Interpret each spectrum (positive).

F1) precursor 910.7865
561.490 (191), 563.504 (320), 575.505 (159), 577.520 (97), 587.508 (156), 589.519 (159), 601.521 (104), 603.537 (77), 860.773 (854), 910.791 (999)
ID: Composition C58H104NO6+; not identified further. Class: Glycerolipids. RT 10.4 min.

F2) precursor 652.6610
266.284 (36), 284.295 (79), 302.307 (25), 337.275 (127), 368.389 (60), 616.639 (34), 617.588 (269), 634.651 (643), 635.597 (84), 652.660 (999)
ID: Composition C42H86NO3+; not identified further. Class: Sphingolipids. RT 9.2 min.

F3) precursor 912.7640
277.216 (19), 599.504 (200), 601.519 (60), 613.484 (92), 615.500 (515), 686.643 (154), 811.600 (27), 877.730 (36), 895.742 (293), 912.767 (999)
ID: Composition C57H102NO7+; not identified further. RT 9.2 min.

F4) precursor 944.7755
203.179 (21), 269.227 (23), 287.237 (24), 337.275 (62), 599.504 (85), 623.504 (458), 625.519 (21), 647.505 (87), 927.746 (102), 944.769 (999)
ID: Composition C59H103NNaO6+; not identified further. This ion alone may not settle the call. RT 10.0 min.

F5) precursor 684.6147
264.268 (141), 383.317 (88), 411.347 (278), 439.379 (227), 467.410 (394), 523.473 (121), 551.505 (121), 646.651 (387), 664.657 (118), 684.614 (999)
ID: Composition C41H82NO6+; not identified further. RT 9.2 min.

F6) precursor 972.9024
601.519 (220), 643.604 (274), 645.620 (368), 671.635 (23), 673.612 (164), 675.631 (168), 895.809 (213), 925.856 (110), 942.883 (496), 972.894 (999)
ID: Composition C62H118NO6+; not identified further. Class: Glycerolipids. RT 11.3 min.

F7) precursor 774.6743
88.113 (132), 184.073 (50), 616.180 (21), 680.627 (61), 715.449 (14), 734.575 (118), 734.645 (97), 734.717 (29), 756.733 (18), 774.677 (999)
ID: No confident match or formula. RT 9.4 min.

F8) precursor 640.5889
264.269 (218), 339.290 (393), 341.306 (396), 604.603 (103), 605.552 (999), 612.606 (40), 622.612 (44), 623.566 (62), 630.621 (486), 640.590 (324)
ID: Composition C39H78NO5+; not identified further. Class: Glycerolipids. RT 8.6 min.

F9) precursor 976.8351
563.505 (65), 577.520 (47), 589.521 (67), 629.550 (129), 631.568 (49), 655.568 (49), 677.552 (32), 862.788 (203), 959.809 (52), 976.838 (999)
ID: Composition C63H110NO6+; not identified further. Class: Glycerolipids. RT 10.6 min.

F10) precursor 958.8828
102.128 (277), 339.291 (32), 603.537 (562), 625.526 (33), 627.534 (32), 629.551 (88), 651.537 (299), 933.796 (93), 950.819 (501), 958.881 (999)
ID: Composition C61H116NO6+; not identified further. Class: Glycerolipids. RT 10.5 min.

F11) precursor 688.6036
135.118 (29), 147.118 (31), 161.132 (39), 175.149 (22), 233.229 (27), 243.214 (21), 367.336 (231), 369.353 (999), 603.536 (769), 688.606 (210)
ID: Composition C47H78NO2+; not identified further. Class: Steroids and steroid derivatives. RT 10.5 min.

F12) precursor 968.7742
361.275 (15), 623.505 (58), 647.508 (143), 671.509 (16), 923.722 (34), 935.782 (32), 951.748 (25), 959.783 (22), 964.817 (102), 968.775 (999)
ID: Composition C63H102NO6+; not identified further. Class: Glycerolipids. RT 9.9 min.

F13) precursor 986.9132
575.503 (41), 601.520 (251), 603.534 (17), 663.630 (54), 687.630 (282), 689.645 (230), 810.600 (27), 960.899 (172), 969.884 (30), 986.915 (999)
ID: Composition C63H120NO6+; not identified further. Class: Glycerolipids. RT 11.5 min.

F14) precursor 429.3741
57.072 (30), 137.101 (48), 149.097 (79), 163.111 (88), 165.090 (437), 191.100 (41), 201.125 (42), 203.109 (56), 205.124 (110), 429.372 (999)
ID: Composition C29H49O2+; not identified further. Class: Prenol lipids. RT 8.5 min.
Ranked candidates for C29H48O2 [M+H]+: Cc1c(C)c2c(c(C)c1O)CCC(C)(C=CCC(C)CCCC(C)CCCC(C)C)O2, p=0.26; not listed, p=0.74

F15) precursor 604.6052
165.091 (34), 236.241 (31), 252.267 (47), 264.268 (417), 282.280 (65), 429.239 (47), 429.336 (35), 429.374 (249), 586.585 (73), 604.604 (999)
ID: Formula only (level 4): ion C40H78NO2+; adduct uncertain. RT 8.5 min.

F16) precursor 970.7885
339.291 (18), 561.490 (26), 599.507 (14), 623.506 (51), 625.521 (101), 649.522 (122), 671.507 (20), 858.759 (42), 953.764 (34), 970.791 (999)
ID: Composition C63H104NO6+; not identified further. Class: Glycerolipids. RT 10.1 min.

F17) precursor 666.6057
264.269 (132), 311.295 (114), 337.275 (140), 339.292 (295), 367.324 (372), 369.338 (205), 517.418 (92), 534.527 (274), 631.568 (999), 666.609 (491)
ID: Composition C41H80NO5+; not identified further. RT 8.6 min.

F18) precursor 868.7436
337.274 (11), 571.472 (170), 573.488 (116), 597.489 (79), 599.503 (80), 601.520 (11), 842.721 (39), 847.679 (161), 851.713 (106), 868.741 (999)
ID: Composition C55H98NO6+; not identified further. Class: Glycerolipids. RT 9.9 min.

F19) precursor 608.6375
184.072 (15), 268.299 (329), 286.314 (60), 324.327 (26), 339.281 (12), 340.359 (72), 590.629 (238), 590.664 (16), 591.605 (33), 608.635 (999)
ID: Composition C40H82NO2+; not identified further. Class: Fatty Acyls. RT 9.0 min.

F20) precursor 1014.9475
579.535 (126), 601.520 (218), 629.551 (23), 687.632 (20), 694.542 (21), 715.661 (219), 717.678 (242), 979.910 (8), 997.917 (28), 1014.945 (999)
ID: Lipid: TG 62:3 (C65H120O6, [M+NH4]+). RT 11.8 min.

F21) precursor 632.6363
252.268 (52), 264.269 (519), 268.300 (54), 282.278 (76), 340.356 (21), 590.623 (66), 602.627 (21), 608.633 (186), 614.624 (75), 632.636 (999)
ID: Composition C42H82NO2+; not identified further. Class: Sphingolipids. RT 9.0 min.

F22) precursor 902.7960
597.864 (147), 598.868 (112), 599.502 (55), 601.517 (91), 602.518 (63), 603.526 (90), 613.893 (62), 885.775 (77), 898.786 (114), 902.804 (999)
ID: Unknown. RT 10.4 min.

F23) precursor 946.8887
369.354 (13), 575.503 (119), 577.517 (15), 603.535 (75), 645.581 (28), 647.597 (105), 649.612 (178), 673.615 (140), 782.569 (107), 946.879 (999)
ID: C60H116NO6+; most likely C60H112O6 as [M+NH4]+. No structure assigned. Class: Glycerolipids. RT 11.2 min.

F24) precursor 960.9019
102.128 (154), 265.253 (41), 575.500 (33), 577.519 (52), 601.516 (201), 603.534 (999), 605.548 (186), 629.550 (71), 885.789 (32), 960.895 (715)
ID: Best ion formula, uncertain: C61H118NO6+. RT 10.7 min.

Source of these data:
Organism or sample type: Mus musculus
Preparation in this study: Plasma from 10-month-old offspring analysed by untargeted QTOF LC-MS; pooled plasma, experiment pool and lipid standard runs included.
Treatment: maternal Mediterranean high-fat diet, no BPA
Material: plasma
Time: 10 months
Title: Metabolomics Workbench ST000670 - GNPS - Exposure to high fat diets and bisphenol
Tags: Metabolomics Workbench, ST000670, MS analysis
